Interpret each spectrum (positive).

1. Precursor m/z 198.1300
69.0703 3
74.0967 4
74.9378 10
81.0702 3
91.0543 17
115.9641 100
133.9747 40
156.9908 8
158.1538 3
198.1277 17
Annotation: No confident match or formula. tR 7.8 min.

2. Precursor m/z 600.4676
57.0704 27 C4H9+
71.0859 25 C5H11+
73.0652 6 C4H9O+
85.1013 18 C6H13+
87.0442 6
89.0598 100 C4H9O2+
117.0910 7 C6H13O2+
133.0860 50 C6H13O3+
177.1123 14 C8H17O4+
257.2476 7 C16H33O2+
Annotation: [M+NH4]+ of Polidocanol (C30H62O10); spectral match. CCCCCCCCCCCCOCCOCCOCCOCCOCCOCCOCCOCCOCCO Branching and double-bond position are not determined by this spectrum. tR 7.8 min.

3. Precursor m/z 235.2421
67.0546 50 C5H7+
69.0702 18 C5H9+
81.0701 87 C6H9+
83.0857 16 C6H11+
95.0856 100 C7H11+
109.1013 61 C8H13+
123.1169 33 C9H15+
137.1326 19 C10H17+ (loss of C7H14)
151.1483 16 C11H19+ (loss of C6H12)
235.2421 38 C17H31+ (precursor)
Annotation: Composition C17H31+; not identified further. Estimated probability 1.00. tR 7.9 min.
Ranked candidates: heptadeca-8,10-dien-7-ol, CCCCCCC=CC=CC(O)CCCCCC as [M+H-H2O]+ (14%) | heptadeca-9,11-dien-8-ol, CCCCCC=CC=CC(O)CCCCCCC as [M+H-H2O]+ (14%) | heptadeca-7,9-dien-6-ol, CCCCCCCC=CC=CC(O)CCCCC as [M+H-H2O]+ (13%) | 3Z,6Z,9Z-Heptadecatriene, CCC=CCC=CCC=CCCCCCCC as [M+H]+ (8%) | something else (51%)

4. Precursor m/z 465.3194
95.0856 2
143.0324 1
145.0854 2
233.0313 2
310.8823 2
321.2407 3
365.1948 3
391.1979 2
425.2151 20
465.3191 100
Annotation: Not annotated. tR 8.0 min.

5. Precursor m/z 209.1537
67.0546 41 C5H7+
81.0701 84 C6H9+
84.9599 90
95.0856 100 C7H11+
107.0855 33 C8H11+
109.1013 34 C8H13+
117.9596 68
143.9968 28
149.1327 36 C11H17+ (loss of C2H4O2)
209.1541 33 C13H21O2+ (precursor)
Annotation: Composition C13H21O2+; not identified further. Estimated probability 1.00. tR 8.1 min.

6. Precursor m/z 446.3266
81.0704 2
95.0858 5 C7H11+
119.0493 7 C8H7O+
121.1012 3
123.0443 6 C7H7O2+
136.0758 100 C8H10NO+
147.0439 6 C9H7O2+
165.0548 66 C9H9O3+
182.0813 94 C9H12NO3+
446.3249 3 C27H44NO4+ (precursor)
Annotation: Composition C27H44NO4+; not identified further. Estimated probability 1.00. tR 8.1 min.

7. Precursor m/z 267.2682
57.0704 100 C4H9+
67.0546 35 C5H7+
69.0702 38 C5H9+
71.0859 100 C5H11+
81.0701 86 C6H9+
95.0856 56 C7H11+
109.1013 37 C8H13+
123.1168 42 C9H15+
141.1274 74 C9H17O+
267.2682 29 C18H35O+ (precursor)
Annotation: Composition C18H35O+; not identified further. Estimated probability 1.00. tR 8.2 min.

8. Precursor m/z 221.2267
67.0546 49 C5H7+
69.0702 20 C5H9+
81.0701 75 C6H9+
83.0856 15 C6H11+
95.0856 100 C7H11+
109.1013 51 C8H13+
113.9639 10
123.1170 17 C9H15+ (loss of C7H14)
156.9697 24
221.2263 12 C16H29+ (precursor)
Annotation: Composition C16H29+; not identified further. Estimated probability 1.00. tR 8.2 min.

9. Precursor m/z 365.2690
57.0704 10 C4H9+
69.0703 4
85.0650 9 C5H9O+
109.0650 5 C7H9O+
135.1171 4 C10H15+
193.1225 12 C12H17O2+
263.2006 100 C17H27O2+
264.2039 9
347.2583 17 C22H35O3+ (loss of H2O)
365.2687 10 C22H37O4+ (precursor)
Annotation: Composition C22H37O4+; not identified further. Estimated probability 0.99. tR 8.2 min.

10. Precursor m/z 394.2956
71.0858 35 C5H11+
81.0700 39 C6H9+
95.0855 33 C7H11+
99.0805 42 C6H11O+
101.0598 32 C5H9O2+
279.2318 43 C18H31O2+
332.2937 32 C22H38NO+ (loss of CH2O3)
348.2903 73 C22H38NO2+ (loss of CH2O2)
376.2847 100 C23H38NO3+ (loss of H2O)
394.2976 100 C23H40NO4+ (precursor)
Annotation: Composition C23H40NO4+; not identified further. Estimated probability 0.97. tR 8.3 min.

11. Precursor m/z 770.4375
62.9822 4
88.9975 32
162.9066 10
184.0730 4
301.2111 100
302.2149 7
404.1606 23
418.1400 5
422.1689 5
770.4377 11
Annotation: No annotation. tR 8.3 min.

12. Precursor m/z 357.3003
69.0702 50 C5H9+
81.0701 60 C6H9+
83.0857 55 C6H11+
95.0856 68 C7H11+
97.1013 44 C7H13+
109.1013 45 C8H13+
121.1013 100 C9H13+
135.1169 80 C10H15+
247.2421 75 C18H31+
265.2526 56 C18H33O+ (loss of C3H8O3)
Annotation: C21H40O4, seen as [M+H]+: MG 18:1. tR 8.4 min.

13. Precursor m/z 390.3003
69.0702 53 C5H9+
71.0859 33 C5H11+
81.0701 47 C6H9+
84.0810 29 C5H10N+
95.0856 48 C7H11+
97.0649 27 C6H9O+
346.3105 79 C23H40NO+ (loss of CO2)
349.2717 33
362.3057 43 C23H40NO2+ (loss of CO)
390.3013 100 C24H40NO3+ (precursor)
Annotation: Composition C24H40NO3+; not identified further. Estimated probability 0.93. tR 8.4 min.

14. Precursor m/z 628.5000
57.0704 26 C4H9+
71.0858 28 C5H11+
73.0651 7 C4H9O+
85.1013 22 C6H13+
87.0442 7 C4H7O2+
89.0598 100 C4H9O2+
97.1011 8 C7H13+
117.0911 7 C6H13O2+
133.0860 52 C6H13O3+
177.1124 12 C8H17O4+
Annotation: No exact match. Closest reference: Polidocanol, CCCCCCCCCCCCOCCOCCOCCOCCOCCOCCOCCOCCOCCO ([M+NH4]+ 600.4681), shifted by +28.0313 (+C2H4). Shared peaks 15, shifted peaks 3. Likely C32H66O10, observed as [M+NH4]+. Suggests C2H4 more (chain two carbons longer, or two methyls). The link is tentative. tR 8.4 min.

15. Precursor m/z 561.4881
67.0546 40 C5H7+
69.0702 26 C5H9+
81.0701 59 C6H9+
83.0857 20 C6H11+
95.0856 75 C7H11+
109.1013 45 C8H13+
121.1013 18 C9H13+
123.1166 20 C9H15+
135.1169 18 C10H15+
561.4883 100 C36H65O4+ (precursor)
Annotation: Composition C36H65O4+; not identified further. Estimated probability 1.00. tR 8.5 min.

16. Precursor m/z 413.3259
57.0704 50 C4H9+
69.0703 27 C5H9+
71.0859 45 C5H11+
81.0700 28 C6H9+
83.0856 20 C6H11+
85.1012 25 C6H13+
95.0856 43 C7H11+
97.1013 17 C7H13+
109.1012 29 C8H13+
341.2687 100 C20H37O4+ (loss of C4H8O)
Annotation: Composition C24H45O5+; not identified further. Estimated probability 0.99. tR 8.6 min.

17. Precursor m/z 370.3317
57.0704 15 C4H9+
69.0703 13 C5H9+
81.0702 15 C6H9+
83.0858 12 C6H11+
86.0965 100 C5H12N+
95.0857 16 C7H11+
97.1013 11 C7H13+
109.1014 14 C8H13+
121.1013 16 C9H13+
132.1019 65 C6H14NO2+
Annotation: C22H44NO3+; most likely C22H43NO3 as [M+H]+. No structure assigned. Likely class: Carboxylic acids and derivatives. Estimated probability 0.95. tR 8.7 min.
Ranked candidates for C22H43NO3 [M+H]+: Leu-C16:0, CCCCCCCCCCCCCCCC(=O)NC(CC(C)C)C(=O)O (30%) | N-Palmitoyl isoleucine, CCCCCCCCCCCCCCCC(=O)NC(C(=O)O)C(C)CC (9%) | something else (61%)

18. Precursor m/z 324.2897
57.0704 80 C4H9+
69.0702 78 C5H9+
71.0858 88 C5H11+
81.0701 57 C6H9+
83.0857 79 C6H11+
85.1013 63 C6H13+
95.0856 58 C7H11+
97.1013 71 C7H13+
247.2420 92 C18H31+ (loss of C2H7NO2)
265.2525 100 C18H33O+ (loss of C2H5NO)
Annotation: Level 3: related to FA 18:1 amide, with +C2H2O (+42.0106 Da). (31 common, 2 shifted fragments) Formula C20H37NO2, [M+H]+. Reads as an acetyl group added. The link is tentative. tR 8.8 min.

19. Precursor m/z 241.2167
55.0548 36 C4H7+
57.0703 57 C4H9+
69.0702 100 C5H9+
71.0859 35 C5H11+
81.0701 37 C6H9+
83.0857 80 C6H11+
95.0856 35 C7H11+
97.1012 60 C7H13+
163.1482 39 C12H19+ (loss of C3H10O2)
181.1585 32
Annotation: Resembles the [M+H]+ spectrum of FA 14:1 (m/z 227.2006); the precursor differs by +CH2. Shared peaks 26, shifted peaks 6. That gives C15H28O2 ([M+H]+). Probably one more CH2 (methylated form or homolog); the site is not known. The formula is firmer than the structure. tR 8.8 min.

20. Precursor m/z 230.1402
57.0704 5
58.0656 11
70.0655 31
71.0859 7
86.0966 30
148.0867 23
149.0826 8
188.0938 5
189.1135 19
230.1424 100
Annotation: Unknown. tR 8.9 min.

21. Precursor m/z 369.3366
57.0340 24 C3H5O+
57.0704 65 C4H9+
69.0702 26 C5H9+
71.0859 54 C5H11+
81.0700 39 C6H9+
83.0857 27 C6H11+
85.1012 35 C6H13+
95.0856 46 C7H11+
109.1016 23 C8H13+
369.3374 100 C23H45O3+ (precursor)
Annotation: Composition C23H45O3+; not identified further. Estimated probability 1.00. tR 9.0 min.

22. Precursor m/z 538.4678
57.0704 100 C4H9+
59.0496 80 C3H7O+
69.0702 29 C5H9+
71.0858 97 C5H11+
85.1013 77 C6H13+
87.0806 45 C5H11O+
103.0755 49 C5H11O2+
271.2630 46 C17H35O2+
282.2783 23 C18H36NO+
329.3061 19
Annotation: Composition C29H64NO7+; not identified further. Likely class: Organooxygen compounds. Estimated probability 0.93. tR 9.1 min.

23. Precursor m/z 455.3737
57.0704 43 C4H9+
71.0858 43 C5H11+
81.0701 21 C6H9+
83.0856 24 C6H11+
85.1013 27 C6H13+
95.0855 40 C7H11+
97.1013 15 C7H13+
109.1011 23 C8H13+
123.1169 15 C9H15+
355.2842 100 C21H39O4+
Annotation: Ion C27H51O5+; neutral C27H50O5, RDBE 3; structure open. tR 9.2 min.

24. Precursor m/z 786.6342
57.0704 45 C4H9+
59.0497 15 C3H7O+
71.0858 46 C5H11+
73.0651 11 C4H9O+
85.1014 33 C6H13+
86.0964 13 C5H12N+
89.0597 89
131.1065 13 C7H15O2+
184.0734 100 C5H15NO4P+
257.2473 18 C16H33O2+
Annotation: The ion is best explained as C45H89NO7P+. tR 9.3 min.

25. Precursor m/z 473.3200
57.0703 7 C4H9+
177.0320 5
249.0679 30 C13H14O3P+
279.7625 4
305.1297 35 C17H22O3P+
361.1927 100 C21H30O3P+
362.1977 8
417.2546 25 C25H38O3P+ (loss of C4H8)
Annotation: C29H46O3P+; most likely C29H45O3P as [M+H]+. No structure assigned. Estimated probability 0.93. tR 9.4 min.
Ranked candidates for C29H45O3P [M+H]+: CC(C)(C)c1ccc(OP(C)(=O)Oc2ccc(C(C)(C)C)cc2C(C)(C)C)c(C(C)(C)C)c1 (25%) | bis(2,4-ditert-butylphenyl) methyl phosphite, COP(Oc1ccc(C(C)(C)C)cc1C(C)(C)C)Oc1ccc(C(C)(C)C)cc1C(C)(C)C (14%) | Cc1cc(C(C)(C)C)c(OP(O)Oc2ccc(C(C)(C)C)cc2C(C)(C)C)c(C(C)(C)C)c1 (11%) | something else (50%)

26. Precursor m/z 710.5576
69.0703 11 C5H9+
81.0701 8 C6H9+
95.0857 11 C7H11+
96.0809 9 C6H10N+
108.0808 10 C7H10N+
259.2423 16 C19H31+
272.2584 11 C16H34NO2+
276.2684 100 C19H34N+
277.2720 9
530.4938 9 C35H64NO2+
Annotation: Composition C41H76NO8+; not identified further. Estimated probability 1.00. tR 9.5 min.

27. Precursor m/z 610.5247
57.0704 100 C4H9+
59.0496 57 C3H7O+
64.9780 6
69.0703 7 C5H9+
71.0857 87 C5H11+
85.1013 62 C6H13+
99.1171 11 C7H15+
117.0911 27 C6H13O2+
169.1958 7 C12H25+
285.2760 15
Annotation: C33H72NO8+; most likely C33H68O8 as [M+NH4]+. No structure assigned. Likely class: Organooxygen compounds. Estimated probability 0.90. tR 9.6 min.
Ranked candidates for C33H68O8 [M+NH4]+: CCCCCCCCCCCCOCC(C)OCC(C)OCC(C)OCC(C)OCC(C)OCC(C)OCC(C)O (in silico) (13%) | CCCCCCCCCCCCOC(C)COC(C)COC(C)COC(C)COC(C)COC(C)COC(C)CO (in silico) (4%) | something else (83%)

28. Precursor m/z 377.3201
57.0703 20 C4H9+
69.0701 19 C5H9+
83.0856 4 C6H11+
107.0852 5 C8H11+
149.1327 5 C11H17+
156.1386 6
157.1013 54 C12H13+
159.1168 41 C12H15+
171.1170 11 C13H15+
377.3203 100 C28H41+ (precursor)
Annotation: Composition C28H41+; not identified further. Estimated probability 0.99. tR 10.0 min.
Ranked candidates for C28H44O2 [M+H-2H2O]+: CC1=C(C=CC2=CCCC3(C)C2CCC3C(C)C=CC(C)C(C)C)CC(O)CC1O (6%) | CC(C)C(C)C=CC(C)C1CCC2C3=C(CCC21C)C1(C)CCC(O)CC1(O)C=C3 (in silico) (5%) | something else (89%)

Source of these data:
Organism or sample type: Escherichia coli
Acquired on: Q Exactive
Preparation in this study: Cultures extracted with solvent; analysed by C18 reversed-phase UHPLC on a Thermo Q Exactive in positive mode.
Method: C18 RP-UHPLC positive, Q Exactive
Title: cheese cultures - Jan 2018
